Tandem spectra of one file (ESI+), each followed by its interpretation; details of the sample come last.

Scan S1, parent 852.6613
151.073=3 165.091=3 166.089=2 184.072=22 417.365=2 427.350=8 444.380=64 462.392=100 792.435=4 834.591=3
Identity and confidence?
Unassigned. It comes off at 265 s.

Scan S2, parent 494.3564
84.082=1 102.129=2 322.345=48(C22H44N+ (C3H9O6P lost)) 340.357=18(C22H46NO+ (C3H7O5P lost)) 342.238=1 347.990=1 420.316=5 421.240=3 451.323=1 458.097=1 458.314=1 476.349=16 477.297=2 494.358=100(C25H53NO6P+ precursor)
Identity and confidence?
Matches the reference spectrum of LPE O-20:1: C25H52NO6P, ion [M+H]+. Compound class: ether lysophosphatidylethanolamine. It comes off at 228 s.

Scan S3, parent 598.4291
405.370=100(C27H49O2+ (C6H11NO6 lost)) 429.374=8(C29H49O2+ (C4H11NO6 lost)) 447.385=2 470.375=2 471.392=2 501.387=5 545.386=16(C33H53O6+ (2 H2O + NH3 lost)) 581.386=4 598.424=23(C33H60NO8+ precursor)
Identity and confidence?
Likely formula C33H56O8 ([M+NH4]+, ion C33H60NO8+). Confidence 0.95. It comes off at 234 s.
Candidates for C33H56O8 [M+NH4]+, with the chance of each: 0.21 CCCCCCCCCCCCCCCCCCCCCc1cc(O)cc(OC2OC(C(=O)O)C(O)C(O)C2O)c1 (in silico); 0.79 none of these

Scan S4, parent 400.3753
58.069=1 69.075=1 73.070=1 85.101=1(C6H13+) 88.113=11(C5H14N+) 98.092=1 98.097=3(C6H12N+) 116.107=15(C6H14NO+) 118.121=1 134.122=1 150.902=2 199.079=1 221.083=1 271.153=5 325.308=13(C21H41O2+ (C3H9NO lost)) 356.977=1 382.358=2 400.377=100(C24H50NO3+ precursor)
Which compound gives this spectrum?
Likely formula C24H49NO3 ([M+H]+, ion C24H50NO3+). Class: Fatty Acyls. Confidence 0.93. It comes off at 264 s.

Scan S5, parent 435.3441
125.060=10(C7H9O2+) 153.054=13(C8H9O3+) 179.101=5 249.146=6(C15H21O3+ (C12H26O lost)) 273.170=4 281.176=7(C16H25O4+ (C11H22 lost)) 291.195=6(C18H27O3+ (C9H20O lost)) 295.188=12(C17H27O4+ (C10H20 lost)) 305.207=6 309.205=5(C18H29O4+ (C9H18 lost)) 319.225=8(C20H31O3+ (C7H16O lost)) 323.225=7 337.236=11(C20H33O4+ (C7H14 lost)) 347.256=4(C22H35O3+ (C5H12O lost)) 351.256=4 365.275=6 379.285=9(C23H39O4+ (C4H8 lost)) 399.324=4(C27H43O2+ (2 H2O lost)) 417.332=9 417.395=8 418.156=11 435.344=100(C27H47O4+ precursor)
What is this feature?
Composition C27H47O4+; not identified further. Confidence 0.91. It comes off at 274 s.

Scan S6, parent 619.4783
88.113=15(C5H14N+) 88.125=4 89.117=4 125.000=1 184.072=56(C5H15NO4P+) 228.193=3 465.225=10 477.339=1 483.215=4 531.267=5 532.277=4 539.275=1 559.270=10 584.424=4 619.481=100(C33H68N2O6P+ precursor)
Identity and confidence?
sphingomyelin; SM 28:1;O2; C33H67N2O6P; [M+H]+. It comes off at 216 s.

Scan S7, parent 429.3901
57.072=4 67.057=13 69.071=4 81.071=10 109.102=96(C8H13+) 109.122=3 127.111=10(C8H15O+) 133.107=5 139.077=3 165.090=9 181.004=6 393.373=40(C26H49O2+ (2 H2O lost)) 411.354=4 411.380=100(C26H51O3+ (H2O lost)) 411.400=18
What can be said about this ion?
Likely formula C26H52O4 ([M+H]+, ion C26H53O4+). Class: Fatty Acyls. Confidence 0.98. It comes off at 279 s.

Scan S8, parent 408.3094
71.087=4 113.133=3 149.023=100(C8H5O3+) 167.033=13(C8H7O4+) 261.150=3 279.158=7(C16H23O4+ (C8H19N lost)) 391.281=37(C24H39O4+ (NH3 lost))
Identity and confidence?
Likely formula C24H38O4 ([M+NH4]+, ion C24H42NO4+). Class: Benzene and substituted derivatives. Confidence 0.96. It comes off at 225 s.
Candidates for C24H38O4 [M+NH4]+, with the chance of each: 0.43 Bis(2-ethylhexyl) terephthalate, CCCCC(CC)COC(=O)c1ccc(C(=O)OCC(CC)CCCC)cc1; 0.05 bis(2-ethylhexyl) benzene-1,3-dicarboxylate, CCCCC(CC)COC(=O)c1cccc(C(=O)OCC(CC)CCCC)c1; 0.52 none of these

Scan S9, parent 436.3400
71.087=5 149.024=88(C8H5O3+) 167.033=15(C8H7O4+) 184.074=5 187.915=2 213.936=6 229.928=5 256.970=3 271.939=5 271.968=9 279.157=15(C16H23O4+ (C10H23N lost)) 289.979=7 291.194=3 391.282=67(C24H39O4+ (C2H7N lost)) 419.245=4 436.340=100(C26H46NO4+ precursor)
Best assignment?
Likely formula C26H42O4 ([M+NH4]+, ion C26H46NO4+). Class: Benzene and substituted derivatives. Confidence 0.92. It comes off at 237 s.

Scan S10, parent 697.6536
184.070=19 307.090=5 359.173=14 360.321=100(C22H43NNaO+) 513.443=6 514.432=6 577.460=3 579.238=6 580.533=3 582.560=11(C38H73NNaO+ (C6H13NO lost)) 599.433=5 600.470=5 637.256=7 637.430=9 649.328=5 680.365=4 680.396=5 680.446=7
Identity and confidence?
Composition C44H86N2NaO2+; not identified further. Another ion of the same compound would help confirm this. Confidence 0.90. It comes off at 275 s.

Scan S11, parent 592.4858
177.124=3 199.146=3 265.216=7(C17H29O2+) 277.212=4 279.233=23(C18H31O2+) 291.229=3 375.314=4 389.340=15(C26H45O2+) 403.358=11(C27H47O2+ (C9H19NO3 lost)) 407.329=4 417.383=6 425.340=6 443.348=4 459.388=3 461.359=21(C29H49O4+ (C7H17NO lost)) 475.378=4 521.429=10 539.441=18(C36H59O3+ (2 H2O + NH3 lost)) 557.453=100(C36H61O4+ (H2O + NH3 lost)) 575.369=4 575.459=75 592.491=15(C36H66NO5+ precursor)
Which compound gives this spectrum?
Likely formula C36H62O5 ([M+NH4]+, ion C36H66NO5+). Confidence 0.91. It comes off at 151 s.

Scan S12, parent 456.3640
123.120=7 207.210=7(C15H27+) 245.224=7 279.229=9(C18H31O2+ (C8H19NO3 lost)) 281.244=8 295.187=7 297.239=7 315.301=23 317.318=10(C23H41+ (C3H9NO5 lost)) 333.315=45(C23H41O+ (C3H9NO4 lost)) 335.323=7 343.303=11 351.322=67(C23H43O2+ (C3H7NO3 lost)) 361.306=19 377.348=7 379.322=17(C24H43O3+ (C2H7NO2 lost)) 395.349=16(C25H47O3+ (CH3NO2 lost)) 396.290=10 415.273=18 421.334=16 439.338=100(C26H47O5+ (NH3 lost)) 456.369=41(C26H50NO5+ precursor)
Best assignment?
Likely formula C26H46O5 ([M+NH4]+, ion C26H50NO5+). Confidence 0.95. It comes off at 243 s.
Candidates for C26H46O5 [M+NH4]+, with the chance of each: 0.46 CCCCCCCCCCCCCCCCCC=C1CC(CO)(COC(C)=O)OC1=O; 0.54 none of these

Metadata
Organism or sample type: Homo sapiens
Study design: Plasma lipidomics of patients with metabolic syndrome across several clinic visits, compared with control subjects. Pooled plasma, experiment pools and lipid standards serve as quality controls.
Sample: clinical group: control; material: plasma
Project: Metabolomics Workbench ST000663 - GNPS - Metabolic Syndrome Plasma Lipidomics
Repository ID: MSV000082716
